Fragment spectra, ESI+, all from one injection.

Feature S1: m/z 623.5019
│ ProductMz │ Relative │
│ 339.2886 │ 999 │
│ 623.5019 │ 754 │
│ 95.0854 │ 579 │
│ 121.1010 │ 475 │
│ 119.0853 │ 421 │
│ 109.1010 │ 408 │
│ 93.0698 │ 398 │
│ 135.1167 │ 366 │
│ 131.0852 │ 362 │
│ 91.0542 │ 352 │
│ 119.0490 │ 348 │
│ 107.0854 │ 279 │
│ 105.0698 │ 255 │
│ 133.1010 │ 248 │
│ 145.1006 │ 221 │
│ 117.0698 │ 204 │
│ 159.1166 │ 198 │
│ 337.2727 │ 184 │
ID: The ion is C41H67O4+. Class: Glycerolipids. (p = 0.96). Elutes at 2503 s.

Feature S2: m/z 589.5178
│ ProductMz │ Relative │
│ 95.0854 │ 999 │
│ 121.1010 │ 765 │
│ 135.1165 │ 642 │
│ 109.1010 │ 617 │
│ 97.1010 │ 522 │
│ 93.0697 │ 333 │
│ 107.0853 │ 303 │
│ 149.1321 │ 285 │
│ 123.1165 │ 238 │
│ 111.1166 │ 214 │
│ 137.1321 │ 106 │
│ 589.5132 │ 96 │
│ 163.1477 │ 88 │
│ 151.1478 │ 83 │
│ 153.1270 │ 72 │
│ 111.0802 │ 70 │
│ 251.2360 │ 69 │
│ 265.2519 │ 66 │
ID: Ion C38H69O4+, likely [M+H-H2O]+ of C38H70O5; structure open. (p = 0.94). Elutes at 2843 s.

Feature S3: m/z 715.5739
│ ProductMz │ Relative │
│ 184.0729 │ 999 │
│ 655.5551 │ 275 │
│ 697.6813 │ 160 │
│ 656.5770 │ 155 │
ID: [M+H]+ of SM 35:2;O2, C40H79N2O6P (rule-based lipid annotation). Elutes at 2937 s.

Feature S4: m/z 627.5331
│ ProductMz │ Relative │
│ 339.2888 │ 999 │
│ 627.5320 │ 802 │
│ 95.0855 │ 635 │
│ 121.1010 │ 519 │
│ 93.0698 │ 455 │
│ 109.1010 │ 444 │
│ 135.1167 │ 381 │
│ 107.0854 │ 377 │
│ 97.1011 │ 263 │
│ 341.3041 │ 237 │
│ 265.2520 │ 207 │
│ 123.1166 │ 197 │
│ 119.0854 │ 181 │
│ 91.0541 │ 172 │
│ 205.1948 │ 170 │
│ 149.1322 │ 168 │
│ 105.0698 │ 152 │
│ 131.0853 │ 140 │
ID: Ion C41H71O4+, likely [M+H-H2O]+ of C41H72O5; structure open. Class: Glycerolipids. (p = 0.96). Elutes at 2976 s.

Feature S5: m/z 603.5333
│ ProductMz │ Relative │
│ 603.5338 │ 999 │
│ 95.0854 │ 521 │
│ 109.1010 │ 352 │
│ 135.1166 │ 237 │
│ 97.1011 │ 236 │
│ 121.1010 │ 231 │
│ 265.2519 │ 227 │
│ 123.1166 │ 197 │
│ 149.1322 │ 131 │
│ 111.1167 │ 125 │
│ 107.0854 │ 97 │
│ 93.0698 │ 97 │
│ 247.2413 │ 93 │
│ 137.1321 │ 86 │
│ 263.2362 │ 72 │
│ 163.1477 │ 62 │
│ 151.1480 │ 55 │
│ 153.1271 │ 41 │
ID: The ion is C39H71O4+. (p = 1.00). Elutes at 3011 s.

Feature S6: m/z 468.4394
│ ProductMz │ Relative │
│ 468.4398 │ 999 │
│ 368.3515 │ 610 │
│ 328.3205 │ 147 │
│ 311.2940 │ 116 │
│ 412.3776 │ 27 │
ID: Ion C29H58NO3+, likely [M+H]+ of C29H57NO3; structure open. (p = 0.92). Elutes at 3051 s.
Candidates for C29H57NO3 [M+H]+, with the chance of each: 0.51 CCCCCCCCCCCCCCCCCC(=O)OCCN1C(C)(C)CC(O)CC1(C)C; 0.49 something else

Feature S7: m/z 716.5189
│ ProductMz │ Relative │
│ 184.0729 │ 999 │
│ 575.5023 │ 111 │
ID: The ion is C39H75NO8P+. (p = 0.99). Elutes at 3185 s.

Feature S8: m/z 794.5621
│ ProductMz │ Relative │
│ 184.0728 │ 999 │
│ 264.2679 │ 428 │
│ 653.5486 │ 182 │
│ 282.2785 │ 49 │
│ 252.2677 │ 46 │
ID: The ion is C45H81NO8P+. (p = 0.99). Elutes at 3427 s.

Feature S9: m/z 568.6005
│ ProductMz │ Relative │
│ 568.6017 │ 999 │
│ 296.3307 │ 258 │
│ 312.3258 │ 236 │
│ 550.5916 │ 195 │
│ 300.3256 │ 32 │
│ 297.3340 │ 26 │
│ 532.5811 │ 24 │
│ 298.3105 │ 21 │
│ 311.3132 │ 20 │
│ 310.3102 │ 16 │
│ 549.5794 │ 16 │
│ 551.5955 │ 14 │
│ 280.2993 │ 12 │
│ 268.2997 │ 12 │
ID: Ion C37H78NO2+, likely [M+H]+ of C37H77NO2; structure open. (p = 0.86). Elutes at 3432 s.
Candidates for C37H77NO2 [M+H]+, with the chance of each: 0.34 1-[2-hydroxyoctadecyl(methyl)amino]octadecan-2-ol, CCCCCCCCCCCCCCCCC(O)CN(C)CC(O)CCCCCCCCCCCCCCCC; 0.06 CCCCCCCCCCCCCCCCCC[N+](C)([O-])CC(O)CCCCCCCCCCCCCCCC (in silico); 0.60 something else

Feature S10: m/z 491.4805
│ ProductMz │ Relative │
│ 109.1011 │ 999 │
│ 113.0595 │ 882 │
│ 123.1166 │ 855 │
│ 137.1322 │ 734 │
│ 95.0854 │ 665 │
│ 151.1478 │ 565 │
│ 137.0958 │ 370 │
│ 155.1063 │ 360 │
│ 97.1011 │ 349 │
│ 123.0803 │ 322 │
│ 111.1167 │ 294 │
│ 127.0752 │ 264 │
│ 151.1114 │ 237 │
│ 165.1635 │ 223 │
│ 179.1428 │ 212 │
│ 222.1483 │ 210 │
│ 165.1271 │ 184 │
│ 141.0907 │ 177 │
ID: Ion formula probably C33H63O2+. (p = 0.79). Elutes at 3452 s.

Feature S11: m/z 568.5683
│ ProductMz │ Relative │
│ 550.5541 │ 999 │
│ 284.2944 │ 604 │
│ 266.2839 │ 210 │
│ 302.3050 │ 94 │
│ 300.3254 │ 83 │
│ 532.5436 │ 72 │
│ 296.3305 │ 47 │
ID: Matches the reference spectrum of Cer 36:0;O2: C36H73NO3, ion [M+H]+. Elutes at 3571 s.

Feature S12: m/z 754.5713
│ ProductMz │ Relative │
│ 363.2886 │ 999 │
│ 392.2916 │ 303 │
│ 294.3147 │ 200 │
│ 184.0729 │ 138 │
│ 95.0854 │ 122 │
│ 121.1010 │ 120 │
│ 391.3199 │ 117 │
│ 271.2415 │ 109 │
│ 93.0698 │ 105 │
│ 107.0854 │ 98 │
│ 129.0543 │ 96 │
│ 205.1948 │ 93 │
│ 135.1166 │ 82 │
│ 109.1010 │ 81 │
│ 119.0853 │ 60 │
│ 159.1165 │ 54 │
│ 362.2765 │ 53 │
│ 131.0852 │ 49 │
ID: The ion is C43H81NO7P+. (p = 1.00). Elutes at 3607 s.

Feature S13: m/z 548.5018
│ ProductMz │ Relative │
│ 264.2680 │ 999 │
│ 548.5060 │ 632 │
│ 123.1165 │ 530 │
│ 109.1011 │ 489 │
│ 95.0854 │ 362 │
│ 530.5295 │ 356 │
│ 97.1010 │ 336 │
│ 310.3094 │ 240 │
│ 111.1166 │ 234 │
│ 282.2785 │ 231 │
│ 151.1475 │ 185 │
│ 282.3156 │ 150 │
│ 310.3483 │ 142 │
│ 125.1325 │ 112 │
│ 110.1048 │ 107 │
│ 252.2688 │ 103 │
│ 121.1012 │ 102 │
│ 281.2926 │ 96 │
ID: [M+H]+ of Cer 18:1;O2/17:2, C35H65NO3 (rule-based lipid annotation). Elutes at 3701 s.

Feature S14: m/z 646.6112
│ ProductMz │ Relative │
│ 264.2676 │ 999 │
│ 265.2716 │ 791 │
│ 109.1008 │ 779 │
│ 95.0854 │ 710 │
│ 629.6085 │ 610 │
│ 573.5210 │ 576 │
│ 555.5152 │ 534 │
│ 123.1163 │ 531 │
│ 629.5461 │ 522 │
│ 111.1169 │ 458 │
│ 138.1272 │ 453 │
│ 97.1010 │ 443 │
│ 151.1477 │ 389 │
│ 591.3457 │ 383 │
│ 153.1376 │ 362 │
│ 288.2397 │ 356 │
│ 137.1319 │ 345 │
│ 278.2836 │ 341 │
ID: Level 3: Cer 42:3;O2 | C42H79NO3 | [M+H]+. Elutes at 3706 s.

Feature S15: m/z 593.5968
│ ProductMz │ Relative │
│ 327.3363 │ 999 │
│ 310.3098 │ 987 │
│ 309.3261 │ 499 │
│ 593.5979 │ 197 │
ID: Ion C38H77N2O2+, likely [M+H]+ of C38H76N2O2; structure open. (p = 1.00). Elutes at 3738 s.
Candidates for C38H76N2O2 [M+H]+, with the chance of each: 0.52 CCCCCCCCCCCCCCCCCC(=O)NCCNC(=O)CCCCCCCCCCCCCCCCC; 0.48 something else

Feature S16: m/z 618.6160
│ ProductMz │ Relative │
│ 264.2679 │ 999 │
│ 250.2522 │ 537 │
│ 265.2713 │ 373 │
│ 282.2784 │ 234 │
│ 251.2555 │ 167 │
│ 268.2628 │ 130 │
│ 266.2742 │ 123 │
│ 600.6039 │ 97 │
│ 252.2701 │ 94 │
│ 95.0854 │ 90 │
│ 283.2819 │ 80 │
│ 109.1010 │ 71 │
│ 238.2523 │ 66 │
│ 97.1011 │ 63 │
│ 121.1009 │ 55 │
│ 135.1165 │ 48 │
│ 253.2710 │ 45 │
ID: Level 3: Cer 41:1;O2 | C41H81NO3 | [M+H-H2O]+. Elutes at 3744 s.

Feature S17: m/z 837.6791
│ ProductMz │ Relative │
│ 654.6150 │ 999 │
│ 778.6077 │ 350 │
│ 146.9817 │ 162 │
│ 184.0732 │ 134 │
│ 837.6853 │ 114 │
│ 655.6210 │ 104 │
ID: Ion C47H95N2NaO6P+, likely [M+Na]+ of C47H95N2O6P; structure open. (p = 0.99). Elutes at 3789 s.

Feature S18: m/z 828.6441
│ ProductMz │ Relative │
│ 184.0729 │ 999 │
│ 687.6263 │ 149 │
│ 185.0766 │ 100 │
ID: The ion is C47H91NO8P+. Class: Glycerophospholipids. (p = 0.98). Elutes at 3820 s.

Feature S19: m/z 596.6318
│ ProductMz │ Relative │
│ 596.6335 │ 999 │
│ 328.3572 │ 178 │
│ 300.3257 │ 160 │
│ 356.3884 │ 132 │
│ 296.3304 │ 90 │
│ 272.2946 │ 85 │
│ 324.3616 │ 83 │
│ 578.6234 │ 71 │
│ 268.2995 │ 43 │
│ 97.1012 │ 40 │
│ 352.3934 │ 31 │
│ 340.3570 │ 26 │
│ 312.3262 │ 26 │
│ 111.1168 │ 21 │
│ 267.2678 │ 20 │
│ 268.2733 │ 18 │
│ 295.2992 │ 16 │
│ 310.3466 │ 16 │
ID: Formula C39H81NO2 ([M+H]+), rings plus double bonds: 0. No structure assigned. Elutes at 3831 s.

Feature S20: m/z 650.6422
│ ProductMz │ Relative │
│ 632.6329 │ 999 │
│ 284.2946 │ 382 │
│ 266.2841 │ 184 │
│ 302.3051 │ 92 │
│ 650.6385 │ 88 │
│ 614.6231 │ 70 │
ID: The ion is C42H84NO3+. Class: Sphingolipids. (p = 1.00). Elutes at 3856 s.

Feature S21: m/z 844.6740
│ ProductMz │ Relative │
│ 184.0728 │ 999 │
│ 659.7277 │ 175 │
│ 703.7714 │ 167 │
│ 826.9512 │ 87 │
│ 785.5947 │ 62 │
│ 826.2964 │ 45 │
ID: Lipid: PC 40:1 (C48H94NO8P, [M+H]+). Only the total of carbons and double bonds is known. Elutes at 3893 s.

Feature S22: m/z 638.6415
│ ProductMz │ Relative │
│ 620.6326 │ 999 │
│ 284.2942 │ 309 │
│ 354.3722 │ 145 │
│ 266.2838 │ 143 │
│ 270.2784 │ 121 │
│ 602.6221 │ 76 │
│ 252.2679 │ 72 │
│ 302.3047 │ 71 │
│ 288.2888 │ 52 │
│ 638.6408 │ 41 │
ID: Ion C41H84NO3+, likely [M+H]+ of C41H83NO3; structure open. Class: Sphingolipids. (p = 0.99). Elutes at 3904 s.

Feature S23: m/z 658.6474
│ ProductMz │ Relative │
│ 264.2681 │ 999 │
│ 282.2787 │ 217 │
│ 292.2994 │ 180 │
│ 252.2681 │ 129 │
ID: The ion is C44H84NO2+. Class: Sphingolipids. (p = 1.00). Elutes at 3908 s.

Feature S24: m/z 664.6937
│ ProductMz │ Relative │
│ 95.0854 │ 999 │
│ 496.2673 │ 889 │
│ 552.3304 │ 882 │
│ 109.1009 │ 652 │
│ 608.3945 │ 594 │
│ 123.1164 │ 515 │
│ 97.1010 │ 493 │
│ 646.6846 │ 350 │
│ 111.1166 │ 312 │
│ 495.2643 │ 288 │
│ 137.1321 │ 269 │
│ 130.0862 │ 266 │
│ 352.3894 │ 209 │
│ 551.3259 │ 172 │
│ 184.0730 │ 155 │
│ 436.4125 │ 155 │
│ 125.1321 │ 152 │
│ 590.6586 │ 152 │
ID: The ion is C44H90NO2+. (p = 0.93). Elutes at 4058 s.

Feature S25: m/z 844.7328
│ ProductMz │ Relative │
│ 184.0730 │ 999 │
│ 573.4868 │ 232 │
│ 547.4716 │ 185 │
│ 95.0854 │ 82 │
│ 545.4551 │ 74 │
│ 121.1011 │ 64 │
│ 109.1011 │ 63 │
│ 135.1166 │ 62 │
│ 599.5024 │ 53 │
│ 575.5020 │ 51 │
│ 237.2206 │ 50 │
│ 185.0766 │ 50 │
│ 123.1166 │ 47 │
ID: triacylglycerol; TG 50:4; C53H94O6; [M+NH4]+. Elutes at 4118 s.

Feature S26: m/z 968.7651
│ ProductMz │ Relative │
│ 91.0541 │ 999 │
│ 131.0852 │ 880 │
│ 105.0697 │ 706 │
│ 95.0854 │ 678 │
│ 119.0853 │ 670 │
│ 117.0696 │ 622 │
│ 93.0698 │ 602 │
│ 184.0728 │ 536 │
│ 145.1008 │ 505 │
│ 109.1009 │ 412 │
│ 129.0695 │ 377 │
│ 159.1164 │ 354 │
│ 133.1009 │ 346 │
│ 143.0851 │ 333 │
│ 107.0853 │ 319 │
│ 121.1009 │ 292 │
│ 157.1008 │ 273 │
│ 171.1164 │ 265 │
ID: TG 60:12, C63H98O6, [M+NH4]+ (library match). Elutes at 4120 s.

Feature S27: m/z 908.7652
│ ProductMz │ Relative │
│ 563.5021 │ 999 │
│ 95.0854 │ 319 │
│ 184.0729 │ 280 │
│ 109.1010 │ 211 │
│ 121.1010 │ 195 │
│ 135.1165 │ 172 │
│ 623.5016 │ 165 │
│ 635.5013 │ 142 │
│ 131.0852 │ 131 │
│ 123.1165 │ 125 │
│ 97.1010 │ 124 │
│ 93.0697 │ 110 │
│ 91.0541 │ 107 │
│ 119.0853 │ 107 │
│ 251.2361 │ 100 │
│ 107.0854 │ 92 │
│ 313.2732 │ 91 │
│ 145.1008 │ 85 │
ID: [M+NH4]+ of TG 55:7, C58H98O6 (rule-based lipid annotation). Elutes at 4163 s.

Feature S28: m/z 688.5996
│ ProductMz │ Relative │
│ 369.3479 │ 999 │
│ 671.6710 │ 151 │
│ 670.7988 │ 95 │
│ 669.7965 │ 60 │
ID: [M+NH4]+ of CE 20:5, C47H74O2 (rule-based lipid annotation). Elutes at 4241 s.

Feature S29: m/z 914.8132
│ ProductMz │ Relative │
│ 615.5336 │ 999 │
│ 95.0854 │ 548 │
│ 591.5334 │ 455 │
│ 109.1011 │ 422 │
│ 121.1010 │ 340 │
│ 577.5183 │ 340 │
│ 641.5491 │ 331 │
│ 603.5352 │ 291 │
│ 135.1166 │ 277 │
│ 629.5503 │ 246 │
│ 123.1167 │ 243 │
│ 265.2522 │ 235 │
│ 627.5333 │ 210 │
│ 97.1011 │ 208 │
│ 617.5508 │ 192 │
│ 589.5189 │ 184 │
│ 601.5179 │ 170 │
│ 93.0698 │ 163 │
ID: Level 3: TG 55:4 | C58H104O6 | [M+NH4]+. Elutes at 4247 s.

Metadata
Source: Homo sapiens
Acquired on: LTQ Orbitrap Velos
Material: primary lung fibroblasts
Treatment: mock infection (control)
Time: 48 h
Method: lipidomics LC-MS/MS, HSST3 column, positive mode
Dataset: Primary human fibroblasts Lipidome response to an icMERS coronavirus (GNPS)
